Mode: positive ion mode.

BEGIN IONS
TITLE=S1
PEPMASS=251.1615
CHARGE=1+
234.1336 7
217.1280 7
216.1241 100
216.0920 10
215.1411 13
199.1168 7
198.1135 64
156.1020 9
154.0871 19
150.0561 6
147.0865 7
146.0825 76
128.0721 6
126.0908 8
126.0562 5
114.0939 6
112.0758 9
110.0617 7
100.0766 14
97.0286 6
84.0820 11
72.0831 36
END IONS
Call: C10H23N2O5+; most likely C10H22N2O5 as [M+H]+. No structure assigned. tR 0.3 min.
Annotated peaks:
m/z 84.0820 C5H10N+
m/z 97.0286 C5H5O2+
m/z 100.0766 C5H10NO+
m/z 110.0617 C6H8NO+
m/z 112.0758 C6H10NO+
m/z 126.0562 C6H8NO2+
m/z 128.0721 C6H10NO2+
m/z 146.0825 C6H12NO3+
m/z 154.0871 C8H12NO2+ (loss of C2H11NO3)
m/z 156.1020 C8H14NO2+ (loss of C2H9NO3)
m/z 198.1135 C10H16NO3+ (loss of 2 H2O + NH3)
m/z 215.1411 C10H19N2O3+ (loss of 2 H2O)
m/z 216.1241 C10H18NO4+ (loss of H2O + NH3)
Possible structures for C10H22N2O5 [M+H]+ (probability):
NCCCCNCC(=O)C(O)C(O)C(O)CO (in silico) (0.10)
NCCCCNCC1(O)OCC(O)C(O)C1O (in silico) (0.06)
NCCCCNC(C=O)C(O)C(O)C(O)CO (in silico) (0.04)
other (0.80)

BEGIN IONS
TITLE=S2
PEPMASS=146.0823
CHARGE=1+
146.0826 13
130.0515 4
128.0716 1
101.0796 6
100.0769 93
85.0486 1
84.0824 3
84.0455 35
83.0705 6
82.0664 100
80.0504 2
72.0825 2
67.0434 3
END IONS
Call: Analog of threonine (CC(O)C(N)C(=O)O); mass difference +26.0157, +C2H2. That gives C6H11NO3 ([M+H]+). Probably C2H2 more (two carbons and a double bond); the site is not known. The scaffold is a hypothesis. May be an in-source fragment of S1. tR 0.3 min.
Annotated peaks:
m/z 82.0664 C5H8N+ (loss of CH2O2 + H2O)
m/z 84.0455 C4H6NO+ (loss of C2H6O2)
m/z 100.0769 C5H10NO+ (loss of CH2O2)
m/z 128.0716 C6H10NO2+ (loss of H2O)
m/z 146.0826 precursor

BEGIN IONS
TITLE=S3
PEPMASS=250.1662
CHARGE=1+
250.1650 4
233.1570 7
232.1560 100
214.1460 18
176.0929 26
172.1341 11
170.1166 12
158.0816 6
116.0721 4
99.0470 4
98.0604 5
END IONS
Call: C11H24NO5+; most likely C11H23NO5 as [M+H]+. No structure assigned. Likely class: Organooxygen compounds. tR 0.5 min.
Annotated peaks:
m/z 98.0604 C5H8NO+
m/z 172.1341 C9H18NO2+ (loss of C2H6O3)
m/z 176.0929 C7H14NO4+ (loss of C4H10O)
m/z 214.1460 C11H20NO3+ (loss of 2 H2O)
m/z 232.1560 C11H22NO4+ (loss of H2O)
m/z 250.1650 precursor
Possible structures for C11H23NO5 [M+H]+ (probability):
3,4,5,6-tetrahydroxy-2-(pentylamino)hexanal, CCCCCNC(C=O)C(O)C(O)C(O)CO (0.17)
CC(C)CCNC(C=O)C(O)C(O)C(O)CO (in silico) (0.06)
CC(C)CCNCC1OC(O)(CO)C(O)C1O (0.04)
other (0.73)

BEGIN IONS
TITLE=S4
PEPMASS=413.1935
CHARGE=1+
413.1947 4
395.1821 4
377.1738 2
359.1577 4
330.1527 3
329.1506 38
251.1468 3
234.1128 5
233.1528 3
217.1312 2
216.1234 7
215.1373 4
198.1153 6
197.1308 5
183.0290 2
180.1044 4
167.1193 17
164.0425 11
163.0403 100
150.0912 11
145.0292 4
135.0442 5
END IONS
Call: C19H29N2O8+; most likely C19H28N2O8 as [M+H]+. No structure assigned. tR 0.5 min.
Annotated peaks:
m/z 135.0442 C8H7O2+
m/z 163.0403 C9H7O3+
m/z 167.1193 C9H15N2O+
m/z 197.1308 C10H17N2O2+
m/z 216.1234 C10H18NO4+
m/z 234.1128 C13H16NO3+
m/z 329.1506 C18H21N2O4+ (loss of CH8O4)
m/z 413.1947 precursor
Possible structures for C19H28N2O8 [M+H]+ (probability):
O=C(C=Cc1ccc(O)c(O)c1)NCCCCNCC(=O)C(O)C(O)C(O)CO (in silico) (0.17)
other (0.83)

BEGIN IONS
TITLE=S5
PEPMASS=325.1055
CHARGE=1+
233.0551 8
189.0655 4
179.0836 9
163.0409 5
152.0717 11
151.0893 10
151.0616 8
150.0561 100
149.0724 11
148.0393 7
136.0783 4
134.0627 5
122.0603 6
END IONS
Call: Composition C14H17N2O7+; not identified further. tR 0.8 min.
Annotated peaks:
m/z 122.0603 C7H8NO+
m/z 149.0724 C8H9N2O+
m/z 150.0561 C8H8NO2+
m/z 152.0717 C8H10NO2+
m/z 163.0409 C9H7O3+
m/z 179.0836 C9H11N2O2+

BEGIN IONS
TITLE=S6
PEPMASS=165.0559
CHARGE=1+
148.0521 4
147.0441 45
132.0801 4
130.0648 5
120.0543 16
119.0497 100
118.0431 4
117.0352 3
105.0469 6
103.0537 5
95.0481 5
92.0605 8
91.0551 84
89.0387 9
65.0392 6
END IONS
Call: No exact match. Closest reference: 2-Hydroxyphenylacetic acid, O=C(O)Cc1ccccc1O ([M+H]+ 153.0546), shifted by +12.0000 (+C). So [M+H]+ of C9H8O3. The scaffold is a hypothesis. tR 1.9 min.
Annotated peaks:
m/z 89.0387 C7H5+ (loss of C2H4O3)
m/z 91.0551 C7H7+ (loss of C2H2O3)
m/z 119.0497 C8H7O+ (loss of CH2O2)

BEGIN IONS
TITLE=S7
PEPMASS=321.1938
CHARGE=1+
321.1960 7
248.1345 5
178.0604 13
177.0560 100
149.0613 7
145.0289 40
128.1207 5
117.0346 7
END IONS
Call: C16H25N4O3+; most likely C16H24N4O3 as [M+H]+. No structure assigned. Likely class: Cinnamic acids and derivatives. tR 3.4 min.
Annotated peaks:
m/z 117.0346 C8H5O+
m/z 145.0289 C9H5O2+
m/z 149.0613 C9H9O2+
m/z 177.0560 C10H9O3+
m/z 321.1960 precursor
Possible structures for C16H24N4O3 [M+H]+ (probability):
CN=C(N)NCCCCNC(=O)C=Cc1ccc(O)c(OC)c1 (in silico) (0.20)
other (0.80)

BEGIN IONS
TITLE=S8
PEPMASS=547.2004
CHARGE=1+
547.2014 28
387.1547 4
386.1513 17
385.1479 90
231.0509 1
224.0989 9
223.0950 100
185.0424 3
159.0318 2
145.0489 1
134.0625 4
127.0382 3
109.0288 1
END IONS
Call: C22H36NaO14+; most likely C22H36O14 as [M+Na]+. No structure assigned. tR 3.4 min.
Annotated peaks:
m/z 223.0950 C10H16NaO4+
m/z 385.1479 C16H26NaO9+
m/z 547.2014 precursor

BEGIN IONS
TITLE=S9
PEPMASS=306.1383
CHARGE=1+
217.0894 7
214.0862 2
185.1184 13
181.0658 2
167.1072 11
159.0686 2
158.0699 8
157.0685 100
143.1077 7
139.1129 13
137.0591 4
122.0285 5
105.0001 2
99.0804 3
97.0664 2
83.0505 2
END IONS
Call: Composition C13H24NO5S+; not identified further. Likely class: Carboxylic acids and derivatives. tR 3.8 min.
Annotated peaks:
m/z 122.0285 C3H8NO2S+
m/z 139.1129 C9H15O+
m/z 143.1077 C8H15O2+
m/z 157.0685 C8H13OS+
m/z 167.1072 C10H15O2+
m/z 185.1184 C10H17O3+

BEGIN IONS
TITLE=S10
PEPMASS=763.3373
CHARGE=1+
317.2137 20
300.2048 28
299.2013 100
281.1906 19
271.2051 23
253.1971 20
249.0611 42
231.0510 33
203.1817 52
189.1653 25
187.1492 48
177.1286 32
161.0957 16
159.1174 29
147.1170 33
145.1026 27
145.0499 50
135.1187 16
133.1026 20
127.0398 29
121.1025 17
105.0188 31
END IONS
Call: Composition C35H55O18+; not identified further. tR 4.3 min.
Annotated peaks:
m/z 105.0188 C3H5O4+
m/z 121.1025 C9H13+
m/z 127.0398 C6H7O3+
m/z 133.1026 C10H13+
m/z 135.1187 C10H15+
m/z 145.0499 C6H9O4+
m/z 145.1026 C11H13+
m/z 147.1170 C11H15+
m/z 159.1174 C12H15+
m/z 177.1286 C12H17O+
m/z 187.1492 C14H19+
m/z 189.1653 C14H21+
m/z 203.1817 C15H23+
m/z 231.0510 C9H11O7+
m/z 249.0611 C9H13O8+
m/z 253.1971 C19H25+
m/z 281.1906 C20H25O+
m/z 299.2013 C20H27O2+
m/z 317.2137 C20H29O3+

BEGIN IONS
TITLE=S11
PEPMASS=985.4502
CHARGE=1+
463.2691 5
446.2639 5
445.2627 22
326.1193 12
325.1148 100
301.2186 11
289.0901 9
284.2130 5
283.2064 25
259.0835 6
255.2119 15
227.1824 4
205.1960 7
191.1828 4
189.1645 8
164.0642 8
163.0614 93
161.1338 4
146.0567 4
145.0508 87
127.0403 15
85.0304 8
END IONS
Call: C44H73O24+; most likely C44H72O24 as [M+H]+. No structure assigned. tR 4.5 min.
Annotated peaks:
m/z 127.0403 C6H7O3+
m/z 145.0508 C6H9O4+
m/z 163.0614 C6H11O5+
m/z 189.1645 C14H21+
m/z 205.1960 C15H25+
m/z 255.2119 C19H27+
m/z 259.0835 C11H15O7+
m/z 283.2064 C20H27O+
m/z 301.2186 C20H29O2+
m/z 325.1148 C12H21O10+
m/z 445.2627 C26H37O6+
m/z 463.2691 C33H35O2+
Possible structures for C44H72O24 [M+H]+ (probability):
CC1(C(=O)OC2OC(CO)C(O)C(O)C2O)CCCC2(C)C3CCC4(OC5OC(CO)C(O)C(OC6OC(CO)C(O)C(O)C6O)C5OC5OC(CO)C(O)C(O)C5O)CC3(CCC12)CC4(C)O (0.23)
CC1(C(=O)OC2OC(CO)C(O)C(O)C2OC2OC(CO)C(O)C(O)C2O)CCCC2(C)C3CCC4(OC5OC(CO)C(O)C(O)C5OC5OC(CO)C(O)C(O)C5O)CC3(CCC12)CC4(C)O (in silico) (0.03)
other (0.74)

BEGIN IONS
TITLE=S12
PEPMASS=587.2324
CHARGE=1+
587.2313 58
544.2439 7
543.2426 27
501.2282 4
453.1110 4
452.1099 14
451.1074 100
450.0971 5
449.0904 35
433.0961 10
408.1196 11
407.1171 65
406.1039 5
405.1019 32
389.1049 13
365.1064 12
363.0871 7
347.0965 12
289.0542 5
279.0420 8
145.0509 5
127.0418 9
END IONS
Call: C25H40NaO14+; most likely C25H40O14 as [M+Na]+. No structure assigned. tR 4.8 min.
Annotated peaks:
m/z 145.0509 C6H9O4+
m/z 289.0542 C9H14NaO9+
m/z 347.0965 C12H20NaO10+
m/z 365.1064 C12H22NaO11+
m/z 405.1019 C14H22NaO12+
m/z 407.1171 C14H24NaO12+
m/z 433.0961 C15H22NaO13+
m/z 451.1074 C15H24NaO14+
m/z 543.2426 C24H40NaO12+ (loss of CO2)
m/z 587.2313 precursor

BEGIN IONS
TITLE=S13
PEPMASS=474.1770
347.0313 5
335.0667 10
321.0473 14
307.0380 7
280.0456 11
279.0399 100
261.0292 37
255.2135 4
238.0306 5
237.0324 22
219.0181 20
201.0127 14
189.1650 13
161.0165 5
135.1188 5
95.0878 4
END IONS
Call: Not annotated. tR 4.8 min.

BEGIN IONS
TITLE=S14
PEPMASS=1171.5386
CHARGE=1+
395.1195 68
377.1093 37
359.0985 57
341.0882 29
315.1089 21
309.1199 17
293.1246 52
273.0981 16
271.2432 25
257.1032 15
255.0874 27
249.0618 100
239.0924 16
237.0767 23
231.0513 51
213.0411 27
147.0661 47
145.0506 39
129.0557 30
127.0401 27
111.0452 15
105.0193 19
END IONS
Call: Composition C53H87O28+; not identified further. Likely class: Prenol lipids. tR 5.2 min.
Annotated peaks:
m/z 105.0193 C3H5O4+
m/z 111.0452 C6H7O2+
m/z 127.0401 C6H7O3+
m/z 129.0557 C6H9O3+
m/z 145.0506 C6H9O4+
m/z 147.0661 C6H11O4+
m/z 213.0411 C9H9O6+
m/z 231.0513 C9H11O7+
m/z 237.0767 C12H13O5+
m/z 239.0924 C12H15O5+
m/z 249.0618 C9H13O8+
m/z 255.0874 C12H15O6+
m/z 257.1032 C12H17O6+
m/z 271.2432 C20H31+
m/z 273.0981 C12H17O7+
m/z 293.1246 C12H21O8+
m/z 309.1199 C12H21O9+
m/z 315.1089 C14H19O8+
m/z 341.0882 C15H17O9+
m/z 359.0985 C15H19O10+
m/z 377.1093 C15H21O11+
m/z 395.1195 C15H23O12+

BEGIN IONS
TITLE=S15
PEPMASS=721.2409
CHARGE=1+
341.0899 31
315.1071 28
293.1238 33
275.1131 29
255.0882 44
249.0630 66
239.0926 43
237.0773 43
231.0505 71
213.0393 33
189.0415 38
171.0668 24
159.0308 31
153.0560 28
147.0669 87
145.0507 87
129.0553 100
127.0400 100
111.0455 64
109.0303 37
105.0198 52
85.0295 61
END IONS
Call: C27H45O22+; most likely C27H44O22 as [M+H]+. No structure assigned. Likely class: Organooxygen compounds. tR 5.2 min.
Annotated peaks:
m/z 85.0295 C4H5O2+
m/z 105.0198 C3H5O4+
m/z 109.0303 C6H5O2+
m/z 111.0455 C6H7O2+
m/z 127.0400 C6H7O3+
m/z 129.0553 C6H9O3+
m/z 145.0507 C6H9O4+
m/z 147.0669 C6H11O4+
m/z 153.0560 C8H9O3+
m/z 159.0308 C6H7O5+
m/z 171.0668 C8H11O4+
m/z 189.0415 C7H9O6+
m/z 231.0505 C9H11O7+
m/z 237.0773 C12H13O5+
m/z 239.0926 C12H15O5+
m/z 249.0630 C9H13O8+
m/z 255.0882 C12H15O6+
m/z 275.1131 C12H19O7+
m/z 293.1238 C12H21O8+
m/z 341.0899 C15H17O9+

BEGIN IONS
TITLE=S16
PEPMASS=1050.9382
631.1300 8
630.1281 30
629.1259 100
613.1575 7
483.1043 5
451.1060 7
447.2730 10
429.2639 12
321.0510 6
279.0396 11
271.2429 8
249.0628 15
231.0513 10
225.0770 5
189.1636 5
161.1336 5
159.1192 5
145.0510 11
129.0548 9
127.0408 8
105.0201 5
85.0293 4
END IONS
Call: Not annotated. tR 5.5 min.

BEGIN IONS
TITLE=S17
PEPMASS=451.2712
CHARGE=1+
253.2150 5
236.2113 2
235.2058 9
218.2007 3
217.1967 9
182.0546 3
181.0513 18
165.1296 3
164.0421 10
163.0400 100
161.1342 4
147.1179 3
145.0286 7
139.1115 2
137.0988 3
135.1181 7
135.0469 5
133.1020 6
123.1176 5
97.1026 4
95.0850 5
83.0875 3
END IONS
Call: C25H39O7+; most likely C25H38O7 as [M+H]+. No structure assigned. tR 6.1 min.
Annotated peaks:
m/z 97.1026 C7H13+
m/z 123.1176 C9H15+
m/z 133.1020 C10H13+
m/z 135.1181 C10H15+
m/z 145.0286 C9H5O2+
m/z 163.0400 C9H7O3+
m/z 181.0513 C9H9O4+
m/z 217.1967 C16H25+
Possible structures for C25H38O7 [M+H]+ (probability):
O=C(O)CCCCCCCCC(CCCCCCO)OC(=O)C=Cc1ccc(O)c(O)c1 (in silico) (0.11)
other (0.89)

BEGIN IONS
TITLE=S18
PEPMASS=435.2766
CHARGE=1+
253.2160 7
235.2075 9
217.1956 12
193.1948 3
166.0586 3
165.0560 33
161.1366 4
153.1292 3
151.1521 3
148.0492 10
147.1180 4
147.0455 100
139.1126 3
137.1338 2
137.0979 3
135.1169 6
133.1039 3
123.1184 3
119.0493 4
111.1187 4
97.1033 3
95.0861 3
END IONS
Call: C25H39O6+; most likely C25H38O6 as [M+H]+. No structure assigned. tR 6.4 min.
Annotated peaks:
m/z 111.1187 C8H15+
m/z 135.1169 C10H15+
m/z 147.0455 C9H7O2+
m/z 165.0560 C9H9O3+
m/z 217.1956 C16H25+
m/z 235.2075 C16H27O+

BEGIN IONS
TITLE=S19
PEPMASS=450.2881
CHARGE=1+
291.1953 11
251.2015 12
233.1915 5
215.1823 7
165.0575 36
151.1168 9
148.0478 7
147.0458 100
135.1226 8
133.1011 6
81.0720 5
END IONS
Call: Composition C25H40NO6+; not identified further. tR 6.8 min.
Annotated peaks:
m/z 133.1011 C10H13+
m/z 147.0458 C9H7O2+
m/z 165.0575 C12H7N+•
m/z 215.1823 C16H23+
m/z 233.1915 C16H25O+
m/z 251.2015 C16H27O2+

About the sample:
Source given for the study: food metagenome
Instrument: maXis
Study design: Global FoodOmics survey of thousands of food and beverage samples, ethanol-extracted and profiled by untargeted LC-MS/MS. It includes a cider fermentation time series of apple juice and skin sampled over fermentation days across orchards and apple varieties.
Material: food
Extract: ethanol-water
Method: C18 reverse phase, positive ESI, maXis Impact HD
Dataset: GFOP - Food - Plate1-26;28
